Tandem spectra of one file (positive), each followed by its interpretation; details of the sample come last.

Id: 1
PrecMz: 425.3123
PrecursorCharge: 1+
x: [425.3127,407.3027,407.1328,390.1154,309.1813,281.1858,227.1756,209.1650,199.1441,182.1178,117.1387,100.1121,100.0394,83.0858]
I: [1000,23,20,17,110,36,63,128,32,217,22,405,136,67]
annotation: ["precursor","C22H39N4O3+",null,null,"C16H25N2O4+","C15H25N2O3+","C12H23N2O2+","C12H21N2O+","C10H19N2O2+","C10H16NO2+","C6H17N2+","C6H14N+","C4H6NO2+","C6H11+"]
-> Ion C22H41N4O4+, likely [M+H]+ of C22H40N4O4; structure open. Class: Lactams. Confidence 0.73. RT = 4.0 min

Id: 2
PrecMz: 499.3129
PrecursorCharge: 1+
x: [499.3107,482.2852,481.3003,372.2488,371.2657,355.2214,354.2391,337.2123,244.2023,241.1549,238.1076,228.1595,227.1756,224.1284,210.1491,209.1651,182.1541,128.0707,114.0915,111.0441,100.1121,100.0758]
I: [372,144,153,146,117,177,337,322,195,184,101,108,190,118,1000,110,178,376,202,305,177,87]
annotation: ["precursor","C24H40N3O7+",null,"C18H34N3O5+","C18H35N4O4+",null,"C18H32N3O4+","C18H29N2O4+","C12H26N3O2+","C12H21N2O3+","C12H16NO4+","C12H22NO3+","C12H23N2O2+","C12H18NO3+","C12H20NO2+","C12H21N2O+","C11H20NO+","C6H10NO2+","C6H12NO+","C6H7O2+","C6H14N+","C5H10NO+"]
-> Ion C24H43N4O7+, likely [M+H]+ of C24H42N4O7; structure open. Confidence 0.94. RT = 4.0 min

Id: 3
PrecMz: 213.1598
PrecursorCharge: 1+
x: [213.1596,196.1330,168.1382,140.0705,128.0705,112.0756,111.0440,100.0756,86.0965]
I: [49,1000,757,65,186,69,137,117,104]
annotation: ["precursor","C11H18NO2+","C10H18NO+","C7H10NO2+","C6H10NO2+","C6H10NO+","C6H7O2+","C5H10NO+","C5H12N+"]
-> Composition C11H21N2O2+; not identified further. Confidence 1.00. RT = 4.1 min

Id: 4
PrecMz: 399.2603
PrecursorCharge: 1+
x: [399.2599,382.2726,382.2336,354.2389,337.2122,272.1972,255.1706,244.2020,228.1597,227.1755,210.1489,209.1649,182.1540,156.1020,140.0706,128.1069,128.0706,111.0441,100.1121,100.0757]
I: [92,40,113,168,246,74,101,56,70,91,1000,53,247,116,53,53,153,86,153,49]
annotation: ["precursor",null,"C19H32N3O5+","C18H32N3O4+","C18H29N2O4+","C13H26N3O3+","C13H23N2O3+","C12H26N3O2+","C12H22NO3+","C12H23N2O2+","C12H20NO2+","C12H21N2O+","C11H20NO+","C8H14NO2+","C7H10NO2+","C7H14NO+","C6H10NO2+","C6H7O2+","C6H14N+","C5H10NO+"]
-> Ion C19H35N4O5+, likely [M+H]+ of C19H34N4O5; structure open. Class: Carboxylic acids and derivatives. Confidence 0.88. RT = 4.1 min

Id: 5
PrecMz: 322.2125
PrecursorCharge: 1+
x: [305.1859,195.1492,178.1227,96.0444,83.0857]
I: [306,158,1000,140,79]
annotation: ["C17H25N2O3+","C11H19N2O+","C11H16NO+","C5H6NO+","C6H11+"]
-> Ion formula probably C17H28N3O3+. Confidence 0.77. RT = 4.1 min

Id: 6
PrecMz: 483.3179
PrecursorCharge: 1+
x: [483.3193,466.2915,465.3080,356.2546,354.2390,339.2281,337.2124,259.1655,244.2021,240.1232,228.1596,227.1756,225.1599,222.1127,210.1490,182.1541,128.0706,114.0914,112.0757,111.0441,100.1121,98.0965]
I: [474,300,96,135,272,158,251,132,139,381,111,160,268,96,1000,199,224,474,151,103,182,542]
annotation: ["precursor","C24H40N3O6+","C24H41N4O5+","C18H34N3O4+","C18H32N3O4+","C18H31N2O4+","C18H29N2O4+","C12H23N2O4+","C12H26N3O2+","C12H18NO4+","C12H22NO3+","C12H23N2O2+","C12H21N2O2+","C12H16NO3+","C12H20NO2+","C11H20NO+","C6H10NO2+","C6H12NO+","C6H10NO+","C6H7O2+","C6H14N+","C6H12N+"]
-> Ion C24H43N4O6+, likely [M+H]+ of C24H42N4O6; structure open. Confidence 0.74. RT = 4.1 min

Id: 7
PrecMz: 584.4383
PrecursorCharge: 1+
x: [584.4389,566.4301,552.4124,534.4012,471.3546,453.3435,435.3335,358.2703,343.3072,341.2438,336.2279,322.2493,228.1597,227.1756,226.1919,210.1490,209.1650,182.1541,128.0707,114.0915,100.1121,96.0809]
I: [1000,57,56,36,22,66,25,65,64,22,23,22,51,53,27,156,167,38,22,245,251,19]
annotation: ["precursor",null,"C29H54N5O5+","C29H52N5O4+","C24H47N4O5+","C24H45N4O4+","C24H43N4O3+","C18H36N3O4+","C18H39N4O2+","C18H33N2O4+","C18H30N3O3+","C18H32N3O2+","C12H22NO3+","C12H23N2O2+","C12H24N3O+","C12H20NO2+","C12H21N2O+","C11H20NO+","C6H10NO2+","C6H12NO+","C6H14N+","C6H10N+"]
-> Ion C30H58N5O6+, likely [M+H]+ of C30H57N5O6; structure open. Class: Fatty Acyls. Confidence 0.98. RT = 4.2 min

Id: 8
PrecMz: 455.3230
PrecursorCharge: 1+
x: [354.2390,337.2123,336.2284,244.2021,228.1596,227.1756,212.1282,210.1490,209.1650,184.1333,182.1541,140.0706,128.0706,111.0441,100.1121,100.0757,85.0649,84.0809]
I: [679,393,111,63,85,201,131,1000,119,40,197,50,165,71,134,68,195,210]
annotation: ["C18H32N3O4+","C18H29N2O4+","C18H30N3O3+","C12H26N3O2+","C12H22NO3+","C12H23N2O2+","C11H18NO3+","C12H20NO2+","C12H21N2O+","C10H18NO2+","C11H20NO+","C7H10NO2+","C6H10NO2+","C6H7O2+","C6H14N+","C5H10NO+","C5H9O+","C5H10N+"]
-> Ion C23H43N4O5+, likely [M+H]+ of C23H42N4O5; structure open. Confidence 0.93. RT = 4.2 min

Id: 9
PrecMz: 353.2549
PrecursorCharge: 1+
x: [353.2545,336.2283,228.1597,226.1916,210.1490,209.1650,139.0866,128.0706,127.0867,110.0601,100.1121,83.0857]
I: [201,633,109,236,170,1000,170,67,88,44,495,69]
annotation: ["precursor","C18H30N3O3+","C12H22NO3+","C12H24N3O+","C12H20NO2+","C12H21N2O+","C7H11N2O+","C6H10NO2+","C6H11N2O+","C6H8NO+","C6H14N+","C6H11+"]
-> Composition C18H33N4O3+; not identified further. Confidence 0.95. RT = 4.3 min

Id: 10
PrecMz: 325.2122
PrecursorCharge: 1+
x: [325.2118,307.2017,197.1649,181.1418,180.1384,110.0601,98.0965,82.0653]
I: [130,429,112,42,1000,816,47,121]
annotation: ["precursor","C17H27N2O3+","C11H21N2O+",null,"C11H18NO+","C6H8NO+","C6H12N+","C5H8N+"]
-> Composition C17H29N2O4+; not identified further. Confidence 0.99. RT = 4.3 min

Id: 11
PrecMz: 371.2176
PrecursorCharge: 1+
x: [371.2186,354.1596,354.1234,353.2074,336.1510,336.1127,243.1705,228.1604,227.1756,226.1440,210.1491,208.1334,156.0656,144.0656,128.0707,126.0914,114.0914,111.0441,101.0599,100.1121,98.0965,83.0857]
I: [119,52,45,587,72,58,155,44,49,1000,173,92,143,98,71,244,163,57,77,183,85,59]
annotation: ["precursor",null,null,"C18H29N2O5+",null,null,"C12H23N2O3+","C12H22NO3+","C12H23N2O2+","C12H20NO3+","C12H20NO2+","C12H18NO2+","C7H10NO3+","C6H10NO3+","C6H10NO2+","C7H12NO+","C6H12NO+","C6H7O2+","C5H9O2+","C6H14N+","C6H12N+","C6H11+"]
-> Ion C18H31N2O6+, likely [M+H]+ of C18H30N2O6; structure open. Confidence 0.84. RT = 4.3 min

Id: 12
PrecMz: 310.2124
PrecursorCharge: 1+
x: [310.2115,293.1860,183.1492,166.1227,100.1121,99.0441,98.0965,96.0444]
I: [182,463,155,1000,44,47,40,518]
annotation: ["precursor","C16H25N2O3+","C10H19N2O+","C10H16NO+","C6H14N+","C5H7O2+","C6H12N+","C5H6NO+"]
-> Composition C16H28N3O3+; not identified further. Confidence 0.99. RT = 4.4 min

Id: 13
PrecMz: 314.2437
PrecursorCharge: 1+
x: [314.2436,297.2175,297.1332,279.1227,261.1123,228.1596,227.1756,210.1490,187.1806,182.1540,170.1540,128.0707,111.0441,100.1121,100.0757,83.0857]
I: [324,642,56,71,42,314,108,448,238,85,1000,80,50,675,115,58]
annotation: ["precursor","C16H29N2O3+",null,null,null,"C12H22NO3+","C12H23N2O2+","C12H20NO2+","C10H23N2O+","C11H20NO+","C10H20NO+","C6H10NO2+","C6H7O2+","C6H14N+","C5H10NO+","C6H11+"]
-> Ion C16H32N3O3+, likely [M+H]+ of C16H31N3O3; structure open. Class: Fatty Acyls. Confidence 0.93. RT = 4.4 min

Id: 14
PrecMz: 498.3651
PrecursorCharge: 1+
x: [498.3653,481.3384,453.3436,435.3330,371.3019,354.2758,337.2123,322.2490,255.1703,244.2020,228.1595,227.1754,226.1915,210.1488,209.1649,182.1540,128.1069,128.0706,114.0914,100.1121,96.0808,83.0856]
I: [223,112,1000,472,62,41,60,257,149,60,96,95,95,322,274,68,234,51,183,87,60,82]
annotation: ["precursor","C25H45N4O5+","C24H45N4O4+","C24H43N4O3+","C19H39N4O3+","C19H36N3O3+","C18H29N2O4+","C18H32N3O2+","C13H23N2O3+","C12H26N3O2+","C12H22NO3+","C12H23N2O2+","C12H24N3O+","C12H20NO2+","C12H21N2O+","C11H20NO+","C7H14NO+","C6H10NO2+","C6H12NO+","C6H14N+","C6H10N+","C6H11+"]
-> Ion C25H48N5O5+, likely [M+H]+ of C25H47N5O5; structure open. Confidence 0.93. RT = 4.4 min

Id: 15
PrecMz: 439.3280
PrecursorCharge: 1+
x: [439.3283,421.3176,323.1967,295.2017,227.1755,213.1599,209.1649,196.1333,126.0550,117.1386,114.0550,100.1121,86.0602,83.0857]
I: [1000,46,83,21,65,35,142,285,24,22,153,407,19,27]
annotation: ["precursor","C23H41N4O3+","C17H27N2O4+","C16H27N2O3+","C12H23N2O2+","C11H21N2O2+","C12H21N2O+","C11H18NO2+","C6H8NO2+","C6H17N2+","C5H8NO2+","C6H14N+","C4H8NO+","C6H11+"]
-> Ion C23H43N4O4+, likely [M+H]+ of C23H42N4O4; structure open. Confidence 0.87. RT = 4.5 min.
Ranked candidates for C23H42N4O4 [M+H]+: O=C1CCCCC(=O)NCCCCCCNC(=O)CCCC(=O)NCCCCCCN1 (in silico), p=0.17 | other, p=0.83

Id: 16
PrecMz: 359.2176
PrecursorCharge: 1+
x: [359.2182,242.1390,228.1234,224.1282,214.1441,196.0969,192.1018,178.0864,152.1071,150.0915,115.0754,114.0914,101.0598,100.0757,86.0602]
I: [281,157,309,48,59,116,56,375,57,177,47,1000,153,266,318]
annotation: ["precursor","C12H20NO4+","C11H18NO4+","C12H18NO3+","C11H20NO3+","C10H14NO3+","C11H14NO2+","C10H12NO2+","C9H14NO+","C9H12NO+","C6H11O2+","C6H12NO+","C5H9O2+","C5H10NO+","C4H8NO+"]
-> Ion C17H31N2O6+, likely [M+H]+ of C17H30N2O6; structure open. Class: Carboxylic acids and derivatives. Confidence 0.96. RT = 4.5 min

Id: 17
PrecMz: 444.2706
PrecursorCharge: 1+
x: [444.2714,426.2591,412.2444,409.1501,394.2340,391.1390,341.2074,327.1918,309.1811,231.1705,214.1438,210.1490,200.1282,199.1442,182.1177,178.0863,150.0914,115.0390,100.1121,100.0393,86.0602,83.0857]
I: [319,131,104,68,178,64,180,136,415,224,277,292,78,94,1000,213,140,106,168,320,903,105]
annotation: ["precursor","C21H36N3O6+","C20H34N3O6+",null,"C20H32N3O5+",null,"C17H29N2O5+","C16H27N2O5+","C16H25N2O4+","C11H23N2O3+","C11H20NO3+","C12H20NO2+","C10H18NO3+","C10H19N2O2+","C10H16NO2+","C10H12NO2+","C9H12NO+","C5H7O3+","C6H14N+","C4H6NO2+","C4H8NO+","C6H11+"]
-> Ion C21H38N3O7+, likely [M+H]+ of C21H37N3O7; structure open. Confidence 0.92. RT = 4.5 min

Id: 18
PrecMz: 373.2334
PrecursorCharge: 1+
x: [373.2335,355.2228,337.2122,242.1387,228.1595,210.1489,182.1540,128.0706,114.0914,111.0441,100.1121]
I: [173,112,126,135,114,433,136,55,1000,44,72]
annotation: ["precursor","C18H31N2O5+","C18H29N2O4+","C12H20NO4+","C12H22NO3+","C12H20NO2+","C11H20NO+","C6H10NO2+","C6H12NO+","C6H7O2+","C6H14N+"]
-> Ion C18H33N2O6+, likely [M+H]+ of C18H32N2O6; structure open. Class: Carboxylic acids and derivatives. Confidence 1.00. RT = 4.5 min.
Ranked candidates for C18H32N2O6 [M+H]+: O=C(O)CCCCCNC(=O)CCCCC(=O)NCCCCCC(=O)O, p=0.18 | O=C(O)CCCCCNC(=O)CCCCCNC(=O)CCCCC(=O)O (in silico), p=0.15 | other, p=0.67

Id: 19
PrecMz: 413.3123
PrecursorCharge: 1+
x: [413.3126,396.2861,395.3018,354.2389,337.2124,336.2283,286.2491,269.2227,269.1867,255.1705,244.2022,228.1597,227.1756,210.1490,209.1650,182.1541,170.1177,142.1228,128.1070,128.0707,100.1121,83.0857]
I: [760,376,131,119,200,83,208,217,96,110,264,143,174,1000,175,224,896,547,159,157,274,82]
annotation: ["precursor","C21H38N3O4+","C21H39N4O3+","C18H32N3O4+",null,"C18H30N3O3+","C15H32N3O2+","C15H29N2O2+","C14H25N2O3+","C13H23N2O3+","C12H26N3O2+","C12H22NO3+","C12H23N2O2+","C12H20NO2+","C12H21N2O+","C11H20NO+","C9H16NO2+","C8H16NO+","C7H14NO+","C6H10NO2+","C6H14N+","C6H11+"]
-> Ion C21H41N4O4+, likely [M+H]+ of C21H40N4O4; structure open. Confidence 0.96. RT = 4.5 min

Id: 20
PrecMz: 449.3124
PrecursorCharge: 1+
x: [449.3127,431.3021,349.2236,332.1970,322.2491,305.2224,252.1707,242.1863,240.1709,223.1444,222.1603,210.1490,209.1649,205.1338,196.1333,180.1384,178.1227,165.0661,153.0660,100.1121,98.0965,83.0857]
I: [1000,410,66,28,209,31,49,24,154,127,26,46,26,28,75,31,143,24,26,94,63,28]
annotation: ["precursor","C24H39N4O3+","C18H29N4O3+","C18H26N3O3+","C18H32N3O2+","C18H29N2O2+","C13H22N3O2+","C12H24N3O2+","C12H22N3O2+","C12H19N2O2+","C12H20N3O+","C12H20NO2+","C12H21N2O+","C12H17N2O+","C11H18NO2+","C11H18NO+","C11H16NO+","C8H9N2O2+","C7H9N2O2+","C6H14N+","C6H12N+","C6H11+"]
-> Composition C24H41N4O4+; not identified further. Confidence 0.99. RT = 4.6 min

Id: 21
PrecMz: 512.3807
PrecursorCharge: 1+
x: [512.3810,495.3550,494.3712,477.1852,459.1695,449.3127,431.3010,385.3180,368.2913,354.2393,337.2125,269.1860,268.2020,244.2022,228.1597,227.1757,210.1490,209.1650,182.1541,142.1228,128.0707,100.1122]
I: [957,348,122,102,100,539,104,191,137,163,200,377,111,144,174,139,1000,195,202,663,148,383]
annotation: ["precursor","C26H47N4O5+","C26H48N5O4+",null,null,"C24H41N4O4+","C24H39N4O3+","C20H41N4O3+","C20H38N3O3+","C18H32N3O4+","C18H29N2O4+","C14H25N2O3+","C14H26N3O2+","C12H26N3O2+","C12H22NO3+","C12H23N2O2+","C12H20NO2+","C12H21N2O+","C11H20NO+","C8H16NO+","C6H10NO2+","C6H14N+"]
-> Ion C26H50N5O5+, likely [M+H]+ of C26H49N5O5; structure open. Confidence 0.97. RT = 4.6 min

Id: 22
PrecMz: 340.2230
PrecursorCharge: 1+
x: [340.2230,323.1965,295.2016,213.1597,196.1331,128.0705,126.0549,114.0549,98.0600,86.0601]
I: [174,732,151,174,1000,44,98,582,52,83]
annotation: ["precursor","C17H27N2O4+","C16H27N2O3+","C11H21N2O2+","C11H18NO2+","C6H10NO2+","C6H8NO2+","C5H8NO2+","C5H8NO+","C4H8NO+"]
-> Ion formula probably C17H30N3O4+. Confidence 0.85. RT = 4.7 min

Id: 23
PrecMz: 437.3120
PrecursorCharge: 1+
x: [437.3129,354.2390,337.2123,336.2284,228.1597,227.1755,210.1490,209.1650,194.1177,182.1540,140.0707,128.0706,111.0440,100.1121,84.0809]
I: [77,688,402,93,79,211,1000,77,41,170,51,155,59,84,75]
annotation: ["precursor","C18H32N3O4+","C18H29N2O4+","C18H30N3O3+","C12H22NO3+","C12H23N2O2+","C12H20NO2+","C12H21N2O+","C11H16NO2+","C11H20NO+","C7H10NO2+","C6H10NO2+","C6H7O2+","C6H14N+","C5H10N+"]
-> Composition C23H41N4O4+; not identified further. Confidence 0.95. RT = 4.8 min

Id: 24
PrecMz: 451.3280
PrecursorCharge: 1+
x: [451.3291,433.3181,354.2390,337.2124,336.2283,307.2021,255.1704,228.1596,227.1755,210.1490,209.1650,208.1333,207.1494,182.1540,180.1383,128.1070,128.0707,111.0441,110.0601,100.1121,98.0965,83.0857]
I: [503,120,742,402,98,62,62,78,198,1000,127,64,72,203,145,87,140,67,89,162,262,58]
annotation: ["precursor","C24H41N4O3+","C18H32N3O4+","C18H29N2O4+","C18H30N3O3+","C17H27N2O3+","C13H23N2O3+","C12H22NO3+","C12H23N2O2+","C12H20NO2+","C12H21N2O+","C12H18NO2+","C12H19N2O+","C11H20NO+","C11H18NO+","C7H14NO+","C6H10NO2+","C6H7O2+","C6H8NO+","C6H14N+","C6H12N+","C6H11+"]
-> Ion C24H43N4O4+, likely [M+H]+ of C24H42N4O4; structure open. Class: Lactams. Confidence 0.84. RT = 4.8 min.
Ranked candidates for C24H42N4O4 [M+H]+: O=C1CCCCC(=O)NCCCCCCNC(=O)CCCCC(=O)NCCCCC=CN1 (in silico), p=0.15 | other, p=0.85

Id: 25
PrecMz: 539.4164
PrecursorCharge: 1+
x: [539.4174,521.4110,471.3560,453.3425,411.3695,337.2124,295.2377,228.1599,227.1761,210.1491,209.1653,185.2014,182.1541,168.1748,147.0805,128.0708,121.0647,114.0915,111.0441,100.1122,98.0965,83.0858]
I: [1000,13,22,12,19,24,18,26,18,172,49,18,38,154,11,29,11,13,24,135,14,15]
annotation: ["precursor",null,null,"C24H45N4O4+","C23H47N4O2+","C18H29N2O4+","C17H31N2O2+","C12H22NO3+","C12H23N2O2+","C12H20NO2+","C12H21N2O+","C11H25N2+","C11H20NO+","C11H22N+","C10H11O+","C6H10NO2+","C8H9O+","C6H12NO+","C6H7O2+","C6H14N+","C6H12N+","C6H11+"]
-> Composition C29H55N4O5+; not identified further. Confidence 0.96. RT = 4.8 min

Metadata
Source given for the study: environmental samples
Acquired on: Q Exactive
Study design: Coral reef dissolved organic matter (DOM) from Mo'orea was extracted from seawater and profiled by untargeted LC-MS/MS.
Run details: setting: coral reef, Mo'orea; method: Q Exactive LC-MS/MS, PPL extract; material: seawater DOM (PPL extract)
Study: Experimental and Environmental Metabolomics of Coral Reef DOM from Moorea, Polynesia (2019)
